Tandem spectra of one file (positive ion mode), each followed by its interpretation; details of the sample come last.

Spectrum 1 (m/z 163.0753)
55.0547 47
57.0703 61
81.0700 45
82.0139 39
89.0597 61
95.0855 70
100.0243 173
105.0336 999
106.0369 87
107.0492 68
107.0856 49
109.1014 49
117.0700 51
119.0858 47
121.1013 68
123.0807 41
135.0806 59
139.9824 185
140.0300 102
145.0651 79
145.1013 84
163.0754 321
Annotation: Peaks explained: 145.0651 C10H9O+, 105.0336 C7H5O+. Likely formula C10H10O2 ([M+H]+, ion C10H11O2+). It comes off at 223 s.
Structure candidates for C10H10O2 [M+H]+, most likely first: Benzoylacetone, CC(=O)CC(=O)c1ccccc1: 0.17; Allyl benzoate, C=CCOC(=O)c1ccccc1: 0.17; cyclopropyl benzoate, O=C(OC1CC1)c1ccccc1: 0.09; something else: 0.57

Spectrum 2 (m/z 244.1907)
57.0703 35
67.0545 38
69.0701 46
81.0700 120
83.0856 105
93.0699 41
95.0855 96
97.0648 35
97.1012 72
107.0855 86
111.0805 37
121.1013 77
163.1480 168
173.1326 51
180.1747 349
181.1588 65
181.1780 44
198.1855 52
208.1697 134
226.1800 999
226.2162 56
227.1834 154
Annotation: Peaks explained: 226.1800 C13H24NO2+, 208.1697 C13H22NO+, 180.1747 C12H22N+, 163.1480 C12H19+. Likely formula C13H25NO3 ([M+H]+, ion C13H26NO3+). It comes off at 226 s.
Structure candidates for C13H25NO3 [M+H]+, most likely first: 13-amino-13-oxotridecanoic acid, NC(=O)CCCCCCCCCCCC(=O)O (in silico): 0.21; something else: 0.79

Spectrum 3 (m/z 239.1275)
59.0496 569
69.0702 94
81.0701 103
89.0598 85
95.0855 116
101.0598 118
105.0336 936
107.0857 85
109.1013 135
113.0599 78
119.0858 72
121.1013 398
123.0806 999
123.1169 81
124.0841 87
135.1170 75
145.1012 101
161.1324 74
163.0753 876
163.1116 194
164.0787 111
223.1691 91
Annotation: Peaks explained: 163.0753 C10H11O2+, 123.0806 C8H11O+, 105.0336 C7H5O+. Likely formula C13H18O4 ([M+H]+, ion C13H19O4+). It comes off at 227 s.

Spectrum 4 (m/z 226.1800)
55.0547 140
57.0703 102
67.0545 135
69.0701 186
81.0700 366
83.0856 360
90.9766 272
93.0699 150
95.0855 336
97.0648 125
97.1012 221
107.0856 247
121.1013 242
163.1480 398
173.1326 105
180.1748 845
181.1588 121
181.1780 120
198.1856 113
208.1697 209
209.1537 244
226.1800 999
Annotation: Peaks explained: 180.1748 C12H22N+, 163.1480 C12H19+, 83.0856 C6H11+, 81.0700 C6H9+. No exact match. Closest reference: FA 13:1;O2 ([M+H-H2O]+ 227.1642), shifted by -0.9840 (+HN -O). That gives C13H24NO2+. Reads as O replaced by NH (such as acid to amide). Treat the relationship as a lead only. May be an in-source fragment of scan 2. It comes off at 229 s.

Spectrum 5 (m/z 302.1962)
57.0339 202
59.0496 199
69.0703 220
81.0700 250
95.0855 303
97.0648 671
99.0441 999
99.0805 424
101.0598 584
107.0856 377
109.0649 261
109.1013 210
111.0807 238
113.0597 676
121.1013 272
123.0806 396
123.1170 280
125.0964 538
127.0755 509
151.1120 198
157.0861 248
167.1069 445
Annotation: Fragment formulas: 113.0597 C6H9O2+, 99.0441 C5H7O2+, 97.0648 C6H9O+. Composition C15H28NO5+; not identified further. It comes off at 233 s.

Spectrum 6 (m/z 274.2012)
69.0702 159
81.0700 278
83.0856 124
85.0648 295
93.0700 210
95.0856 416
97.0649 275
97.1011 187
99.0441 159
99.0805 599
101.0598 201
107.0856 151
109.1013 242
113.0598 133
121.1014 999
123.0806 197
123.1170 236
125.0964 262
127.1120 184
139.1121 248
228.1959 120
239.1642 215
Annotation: Likely formula C14H24O4 ([M+NH4]+, ion C14H28NO4+). It comes off at 234 s.

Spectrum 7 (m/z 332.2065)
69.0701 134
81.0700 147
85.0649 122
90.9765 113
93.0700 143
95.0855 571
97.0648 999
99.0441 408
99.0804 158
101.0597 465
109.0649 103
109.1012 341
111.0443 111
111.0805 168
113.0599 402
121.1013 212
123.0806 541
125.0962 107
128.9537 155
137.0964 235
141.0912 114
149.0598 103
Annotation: Main product ions: 97.0648 C6H9O+, 95.0855 C7H11+. Likely formula C16H26O6 ([M+NH4]+, ion C16H30NO6+). It comes off at 235 s.

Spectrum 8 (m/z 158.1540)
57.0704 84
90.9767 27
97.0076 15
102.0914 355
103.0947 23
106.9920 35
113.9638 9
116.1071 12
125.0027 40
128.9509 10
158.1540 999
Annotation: Fragments: 102.0914 C5H12NO+, 57.0704 C4H9+. Composition C9H20NO+; not identified further. It comes off at 236 s.

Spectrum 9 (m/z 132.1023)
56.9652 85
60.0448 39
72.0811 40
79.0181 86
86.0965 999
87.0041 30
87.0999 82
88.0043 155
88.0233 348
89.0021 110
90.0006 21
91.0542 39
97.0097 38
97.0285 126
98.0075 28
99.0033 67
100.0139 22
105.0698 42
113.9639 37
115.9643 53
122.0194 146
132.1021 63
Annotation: Likely formula C6H13NO2 ([M+H]+, ion C6H14NO2+). Class: Carboxylic acids and derivatives. It comes off at 241 s.
Structure candidates for C6H13NO2 [M+H]+, most likely first: Leucine, CC(C)CC(N)C(=O)O: 0.49; Isoleucine, CCC(C)C(N)C(=O)O: 0.08; Norleucine, CCCCC(N)C(=O)O: 0.03; something else: 0.40

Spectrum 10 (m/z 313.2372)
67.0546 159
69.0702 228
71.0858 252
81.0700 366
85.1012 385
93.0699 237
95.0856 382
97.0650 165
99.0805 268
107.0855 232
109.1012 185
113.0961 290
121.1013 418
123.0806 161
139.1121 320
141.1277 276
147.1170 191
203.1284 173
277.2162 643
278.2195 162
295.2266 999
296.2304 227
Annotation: Assigned ions: 295.2266 C18H31O3+, 277.2162 C18H29O2+. Composition C18H33O4+; not identified further. It comes off at 244 s.

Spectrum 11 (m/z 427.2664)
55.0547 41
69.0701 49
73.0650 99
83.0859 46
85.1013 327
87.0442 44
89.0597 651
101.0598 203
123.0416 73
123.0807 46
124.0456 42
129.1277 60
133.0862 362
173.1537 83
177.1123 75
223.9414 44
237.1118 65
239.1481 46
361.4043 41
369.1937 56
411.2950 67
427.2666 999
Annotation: Likely formula C21H40O7 ([M+Na]+, ion C21H40NaO7+). Class: Fatty Acyls. Another ion of the same compound would help confirm this. It comes off at 247 s.

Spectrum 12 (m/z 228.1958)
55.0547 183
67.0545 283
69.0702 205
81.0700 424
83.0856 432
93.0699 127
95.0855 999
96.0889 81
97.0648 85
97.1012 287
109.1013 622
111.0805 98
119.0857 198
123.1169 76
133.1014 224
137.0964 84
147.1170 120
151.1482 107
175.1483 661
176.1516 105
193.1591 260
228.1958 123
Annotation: Assigned ions: 175.1483 C13H19+, 95.0855 C7H11+. Composition C13H26NO2+; not identified further. It comes off at 248 s.

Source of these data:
Sample metadata: blank or medium control
